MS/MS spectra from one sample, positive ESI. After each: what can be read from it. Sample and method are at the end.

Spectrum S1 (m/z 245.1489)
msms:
  86.060: 0.056  # C4H8NO+
  87.044: 0.042  # C4H7O2+
  100.075: 1.000  # C5H10NO+
  101.078: 0.068
  116.070: 0.126  # C5H10NO2+
  186.111: 0.210  # C9H16NO3+ (loss of C2H5NO)
Interpretation: C11H21N2O4+; most likely C11H20N2O4 as [M+H]+. No structure assigned. Likely class: Carboxylic acids and derivatives. Confidence 0.92. Retention time: 0.8 min.

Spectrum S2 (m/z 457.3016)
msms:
  86.096: 0.095  # C5H12N+
  116.069: 0.545  # C5H10NO2+
  229.154: 1.000  # C11H21N2O3+
  230.158: 0.135
Interpretation: Ion formula C22H41N4O6+; adduct and structure open. Likely class: Carboxylic acids and derivatives. Confidence 0.98. Retention time: 0.9 min.

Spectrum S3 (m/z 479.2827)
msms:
  138.050: 0.175
  141.101: 0.057  # C7H13N2O+
  146.057: 0.050
  154.082: 0.115
  169.095: 0.069
  213.122: 0.144
  251.135: 1.000
  252.139: 0.166
  310.175: 0.093
Interpretation: Ion formula C22H40N4NaO6+; adduct and structure open. Likely class: Carboxylic acids and derivatives. Confidence 0.97. Retention time: 0.9 min.

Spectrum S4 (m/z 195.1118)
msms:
  70.065: 0.195  # C4H8N+
  98.059: 0.826  # C5H8NO+ (loss of C5H7NO)
  99.063: 0.063
  120.077: 0.093
  135.042: 0.163  # C8H7O2+ (loss of C2H8N2)
  149.071: 0.053
  195.111: 1.000  # C10H15N2O2+ (precursor)
Interpretation: Ion formula C10H15N2O2+; adduct and structure open. Confidence 1.00. Retention time: 0.9 min.

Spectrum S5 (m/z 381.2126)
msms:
  70.064: 0.103  # C4H8N+
  116.070: 0.111  # C5H10NO2+
  126.055: 0.077  # C6H8NO2+
  141.100: 0.598  # C7H13N2O+
  169.095: 0.361  # C8H13N2O2+
  195.112: 0.068  # C10H15N2O2+
  213.122: 1.000  # C10H17N2O3+
  214.130: 0.076
  266.149: 0.081  # C13H20N3O3+
  310.177: 0.342
Interpretation: C18H29N4O5+; most likely C18H28N4O5 as [M+H]+. No structure assigned. Likely class: Polypeptides. Confidence 1.00. Retention time: 1.0 min.
Candidates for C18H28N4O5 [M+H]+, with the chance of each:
- 21% CC(N)C(=O)N1CCCC1C(=O)N1CCCC1C(=O)N1CCCC1C(=O)O (in silico)
- 79% none of these

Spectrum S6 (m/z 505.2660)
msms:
  116.069: 0.579  # C5H10NO2+
  117.072: 0.057
  120.079: 0.520  # C8H10N+
  263.137: 1.000  # C14H19N2O3+
  264.141: 0.206
  265.115: 0.177  # C13H17N2O4+
  301.073: 0.089  # C10H13N4O7+
Interpretation: C25H37N4O7+; most likely C25H36N4O7 as [M+H]+. No structure assigned. Confidence 0.91. Retention time: 3.0 min.

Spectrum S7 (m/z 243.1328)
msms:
  84.044: 1.000  # C4H6NO+
  86.096: 0.717  # C5H12N+
  87.100: 0.057
  130.064: 0.073  # C9H8N+
  132.100: 0.166  # C6H14NO2+
  197.128: 0.067  # C10H17N2O2+ (loss of CH2O2)
Interpretation: Ion formula C11H19N2O4+; adduct and structure open. Likely class: Carboxylic acids and derivatives. Confidence 1.00. Retention time: 3.0 min.

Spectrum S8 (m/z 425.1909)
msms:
  116.068: 0.196
  198.093: 0.144
  213.121: 0.207  # C10H17N2O3+
  228.099: 0.108  # C14H14NO2+
  246.111: 0.130  # C14H16NO3+
  263.137: 0.167  # C14H19N2O3+
  264.121: 1.000  # C14H18NO4+
  265.126: 0.157
  341.147: 0.411  # C19H21N2O4+ (loss of CH8O4)
  389.167: 0.468  # C20H25N2O6+ (loss of 2 H2O)
Interpretation: C20H29N2O8+; most likely C20H28N2O8 as [M+H]+. No structure assigned. Likely class: Carboxylic acids and derivatives. Confidence 0.97. Retention time: 3.1 min.
Candidates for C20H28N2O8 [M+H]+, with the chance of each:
- 19% O=C(CNC(Cc1ccccc1)C(=O)N1CCCC1C(=O)O)C(O)C(O)C(O)CO (in silico)
- 4% O=C(O)C1CCCN1C(=O)C(Cc1ccccc1)NCC1(O)OC(CO)C(O)C1O (in silico)
- 77% none of these

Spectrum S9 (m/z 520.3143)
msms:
  136.075: 0.342  # C8H10NO+
  183.148: 0.637  # C10H19N2O+
  195.111: 0.241  # C10H15N2O2+
  211.143: 0.523  # C11H19N2O2+
  213.122: 0.996  # C10H17N2O3+
  233.127: 0.243  # C13H17N2O2+
  261.124: 0.284
  310.176: 1.000
  358.196: 0.386
  407.228: 0.731
Interpretation: C26H42N5O6+; most likely C26H41N5O6 as [M+H]+. No structure assigned. Likely class: Polypeptides. Confidence 0.96. Retention time: 3.2 min.
Candidates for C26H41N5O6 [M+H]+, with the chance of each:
- 12% CCC(C)C(N)C(=O)N1CCCC1C(=O)N1CCCC1C(=O)N1CCCC1C(=O)N1CCCC1C(=O)O (in silico)
- 8% CC(C)CC(N)C(=O)N1CCCC1C(=O)N1CCCC1C(=O)N1CCCC1C(=O)N1CCCC1C(=O)O (in silico)
- 80% none of these

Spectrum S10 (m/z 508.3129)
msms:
  70.065: 0.074  # C4H8N+
  116.069: 0.126
  169.134: 0.476
  170.133: 0.066
  197.128: 0.498  # C10H17N2O2+
  198.130: 0.087
  213.123: 1.000  # C10H17N2O3+
  214.126: 0.155
  296.199: 0.066  # C20H26NO+
  312.194: 0.058  # C20H26NO2+
Interpretation: C25H42N5O6+; most likely C25H41N5O6 as [M+H]+. No structure assigned. Likely class: Polypeptides. Confidence 0.99. Retention time: 3.2 min.
Candidates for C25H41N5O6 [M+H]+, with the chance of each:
- 44% CC(C)C(NC(=O)C1CCCN1)C(=O)NC(C(=O)N1CCCC1C(=O)N1CCCC1C(=O)O)C(C)C
- 6% CC(C)C(N)C(=O)N1CCCC1C(=O)NC(C(=O)N1CCCC1C(=O)N1CCCC1C(=O)O)C(C)C (in silico)
- 50% none of these

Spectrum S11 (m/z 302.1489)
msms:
  114.054: 0.101
  116.069: 0.065
  125.070: 0.054
  130.064: 0.127
  132.079: 0.403  # C9H10N+
  142.064: 0.101
  144.079: 0.103  # C10H10N+
  159.091: 1.000  # C10H11N2+
  160.094: 0.091
  170.059: 0.146  # C11H8NO+
Interpretation: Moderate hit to trp-pro, NC(Cc1c[nH]c2ccccc12)C(=O)N1CCCC1C(=O)O; C16H19N3O3 as [M+H]+. The formula is firmer than the structure. (Organic acids and derivatives > Carboxylic acids and derivatives). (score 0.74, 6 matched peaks). Retention time: 3.3 min.

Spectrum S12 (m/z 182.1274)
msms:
  124.049: 0.931  # C5H6N3O+ (loss of C4H10)
  126.065: 0.129  # C5H8N3O+ (loss of C4H8)
  139.073: 1.000
  140.079: 0.152
  152.080: 0.048  # C7H10N3O+ (loss of C2H6)
  182.128: 0.208  # C9H16N3O+ (precursor)
Interpretation: C9H16N3O+; most likely C9H15N3O as [M+H]+. No structure assigned. Confidence 0.98. Retention time: 3.3 min.

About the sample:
Source given for the study: food metagenome
Mass spectrometer: maXis
Material: Salami_soft_cooked
Extract: ethanol-water (19:1)
Method: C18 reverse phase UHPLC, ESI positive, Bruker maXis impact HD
Setting: solid material, frozen
Dataset: GFOP - Food - Beverage - Data set 1
Keywords: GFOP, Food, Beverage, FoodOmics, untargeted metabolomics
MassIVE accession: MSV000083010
